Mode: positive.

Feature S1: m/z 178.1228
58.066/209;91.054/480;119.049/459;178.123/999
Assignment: Composition C11H16NO+; not identified further. Class: Benzene and substituted derivatives. Confidence 1.00. Retention time: 16.5 min.
Ranked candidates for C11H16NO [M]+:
  (3-formylphenyl)methyl-trimethylazanium, C[N+](C)(C)Cc1cccc(C=O)c1 (34%)
  (2-formylphenyl)methyl-trimethylazanium, C[N+](C)(C)Cc1ccccc1C=O (27%)
  trimethyl(phenacyl)azanium, C[N+](C)(C)CC(=O)c1ccccc1 (16%)
  (4-formylphenyl)methyl-trimethylazanium, C[N+](C)(C)Cc1ccc(C=O)cc1 (4%)
  not listed (19%)
Peak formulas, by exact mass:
  58.066 = C3H8N+
  91.054 = C7H7+ (C4H9NO lost)
  119.049 = C8H7O+ (C3H9N lost)
  178.123 = C11H16NO+ precursor

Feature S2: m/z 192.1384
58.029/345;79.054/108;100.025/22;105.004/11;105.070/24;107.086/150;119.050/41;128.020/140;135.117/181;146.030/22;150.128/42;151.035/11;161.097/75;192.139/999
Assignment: Likely formula C12H17NO ([M+H]+, ion C12H18NO+). Class: Benzene and substituted derivatives. Confidence 0.97. Retention time: 17.0 min.
Ranked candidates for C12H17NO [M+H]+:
  3,4-diethyl-N-methylbenzamide, CCc1ccc(C(=O)NC)cc1CC (8%)
  3,5-diethyl-N-methylbenzamide, CCc1cc(CC)cc(C(=O)NC)c1 (6%)
  not listed (86%)
Peak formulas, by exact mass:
  58.029 = C2H4NO+
  79.054 = C6H7+
  105.070 = C8H9+ (C4H9NO lost)
  107.086 = C8H11+ (C4H7NO lost)
  119.050 = C8H7O+ (C4H11N lost)
  135.117 = C10H15+ (C2H3NO lost)
  150.128 = C10H16N+ (C2H2O lost)
  161.097 = C11H13O+ (CH5N lost)
  192.139 = C12H18NO+ precursor

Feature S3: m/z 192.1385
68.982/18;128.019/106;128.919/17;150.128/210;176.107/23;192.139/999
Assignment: Likely formula C12H17NO ([M+H]+, ion C12H18NO+). Confidence 0.94. Retention time: 16.7 min.
Peak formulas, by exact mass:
  150.128 = C10H16N+ (C2H2O lost)
  176.107 = C11H14NO+ (CH4 lost)
  192.139 = C12H18NO+ precursor

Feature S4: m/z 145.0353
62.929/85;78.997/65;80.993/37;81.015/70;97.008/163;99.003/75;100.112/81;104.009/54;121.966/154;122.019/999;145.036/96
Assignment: Unassigned. Retention time: 16.5 min.

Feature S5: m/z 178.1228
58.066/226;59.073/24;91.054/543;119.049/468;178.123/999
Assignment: Composition C11H16NO+; not identified further. Class: Benzene and substituted derivatives. Confidence 1.00. Retention time: 16.9 min.
Ranked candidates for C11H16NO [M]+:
  (3-formylphenyl)methyl-trimethylazanium, C[N+](C)(C)Cc1cccc(C=O)c1 (34%)
  (2-formylphenyl)methyl-trimethylazanium, C[N+](C)(C)Cc1ccccc1C=O (27%)
  trimethyl(phenacyl)azanium, C[N+](C)(C)CC(=O)c1ccccc1 (16%)
  (4-formylphenyl)methyl-trimethylazanium, C[N+](C)(C)Cc1ccc(C=O)cc1 (4%)
  not listed (19%)
Peak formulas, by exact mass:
  58.066 = C3H8N+
  91.054 = C7H7+ (C4H9NO lost)
  119.049 = C8H7O+ (C3H9N lost)
  178.123 = C11H16NO+ precursor

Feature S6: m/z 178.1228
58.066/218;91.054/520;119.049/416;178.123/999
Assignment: Composition C11H16NO+; not identified further. Confidence 1.00. Retention time: 16.7 min.
Ranked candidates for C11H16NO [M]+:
  (3-formylphenyl)methyl-trimethylazanium, C[N+](C)(C)Cc1cccc(C=O)c1 (34%)
  (2-formylphenyl)methyl-trimethylazanium, C[N+](C)(C)Cc1ccccc1C=O (27%)
  trimethyl(phenacyl)azanium, C[N+](C)(C)CC(=O)c1ccccc1 (16%)
  (4-formylphenyl)methyl-trimethylazanium, C[N+](C)(C)Cc1ccc(C=O)cc1 (4%)
  not listed (19%)
Peak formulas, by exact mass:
  58.066 = C3H8N+
  91.054 = C7H7+ (C4H9NO lost)
  119.049 = C8H7O+ (C3H9N lost)
  178.123 = C11H16NO+ precursor

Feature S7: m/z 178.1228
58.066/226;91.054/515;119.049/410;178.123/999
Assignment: Composition C11H16NO+; not identified further. Confidence 1.00. Retention time: 16.6 min.
Ranked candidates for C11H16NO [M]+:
  (3-formylphenyl)methyl-trimethylazanium, C[N+](C)(C)Cc1cccc(C=O)c1 (34%)
  (2-formylphenyl)methyl-trimethylazanium, C[N+](C)(C)Cc1ccccc1C=O (27%)
  trimethyl(phenacyl)azanium, C[N+](C)(C)CC(=O)c1ccccc1 (16%)
  (4-formylphenyl)methyl-trimethylazanium, C[N+](C)(C)Cc1ccc(C=O)cc1 (4%)
  not listed (19%)
Peak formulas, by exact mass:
  58.066 = C3H8N+
  91.054 = C7H7+ (C4H9NO lost)
  119.049 = C8H7O+ (C3H9N lost)
  178.123 = C11H16NO+ precursor

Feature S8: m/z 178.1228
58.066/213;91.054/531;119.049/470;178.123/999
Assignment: Composition C11H16NO+; not identified further. Confidence 1.00. Retention time: 17.0 min.
Ranked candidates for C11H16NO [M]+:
  (3-formylphenyl)methyl-trimethylazanium, C[N+](C)(C)Cc1cccc(C=O)c1 (34%)
  (2-formylphenyl)methyl-trimethylazanium, C[N+](C)(C)Cc1ccccc1C=O (27%)
  trimethyl(phenacyl)azanium, C[N+](C)(C)CC(=O)c1ccccc1 (16%)
  (4-formylphenyl)methyl-trimethylazanium, C[N+](C)(C)Cc1ccc(C=O)cc1 (4%)
  not listed (19%)
Peak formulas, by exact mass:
  58.066 = C3H8N+
  91.054 = C7H7+ (C4H9NO lost)
  119.049 = C8H7O+ (C3H9N lost)
  178.123 = C11H16NO+ precursor

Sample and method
Organism: Camellia sinensis
Instrument: Thermo Q-Exactive Focus
Material: dark tea leaves
Project: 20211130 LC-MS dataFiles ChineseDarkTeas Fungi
Keywords: Chinese dark teas, fungi
